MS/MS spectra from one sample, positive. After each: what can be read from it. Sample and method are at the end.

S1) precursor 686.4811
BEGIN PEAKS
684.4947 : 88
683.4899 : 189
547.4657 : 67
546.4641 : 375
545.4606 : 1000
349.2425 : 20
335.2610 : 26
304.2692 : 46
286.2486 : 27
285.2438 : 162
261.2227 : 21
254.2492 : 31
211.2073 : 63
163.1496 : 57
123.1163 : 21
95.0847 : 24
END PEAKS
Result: Likely formula C37H68NO8P ([M+H]+, ion C37H69NO8P+). Class: Glycerophospholipids. Estimated probability 0.96. RT = 600 s.
Annotated peaks: m/z 163.1496 C12H19+; m/z 211.2073 C14H27O+; m/z 285.2438 C17H33O3+; m/z 545.4606 C35H61O4+

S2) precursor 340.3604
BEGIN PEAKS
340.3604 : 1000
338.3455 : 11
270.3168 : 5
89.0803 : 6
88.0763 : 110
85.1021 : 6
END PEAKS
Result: Likely formula C22H45NO ([M+H]+, ion C22H46NO+). Estimated probability 0.99. RT = 601 s.
Annotated peaks: m/z 85.1021 C6H13+; m/z 88.0763 C4H10NO+; m/z 270.3168 C18H40N+ (C4H6O lost); m/z 340.3604 C22H46NO+ precursor
Candidates for C22H45NO [M+H]+, with the chance of each: N-octadecylbutanamide, CCCCCCCCCCCCCCCCCCNC(=O)CCC 0.06; 2-methyl-N-octadecylpropanamide, CCCCCCCCCCCCCCCCCCNC(=O)C(C)C 0.04; 4-octadecylmorpholine, CCCCCCCCCCCCCCCCCCN1CCOCC1 0.03; something else 0.87

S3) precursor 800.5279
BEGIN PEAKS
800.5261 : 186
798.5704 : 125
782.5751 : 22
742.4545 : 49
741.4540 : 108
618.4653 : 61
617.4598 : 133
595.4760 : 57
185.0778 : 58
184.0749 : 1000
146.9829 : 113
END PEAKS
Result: Ion formula C44H76NNaO8P+; adduct and structure open. Class: Glycerophospholipids. Estimated probability 0.98. RT = 603 s.
Annotated peaks: m/z 741.4540 C41H67NaO8P+ (C3H9N lost); m/z 800.5261 C44H76NNaO8P+ precursor

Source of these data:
Source given for the study: food fermentation metagenome
MS platform: maXis
Preparation in this study: Standard ethanol extraction; C18 reversed-phase UHPLC, Bruker maXis Impact, positive polarity data-dependent LC-MS/MS.
Extract: ethanol
Food description: raw lentil tempeh
Method: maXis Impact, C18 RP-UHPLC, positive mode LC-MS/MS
Material: Tempeh_fermented_soybean_product
Project: GFOP - Food - Plate4 fermented
MassIVE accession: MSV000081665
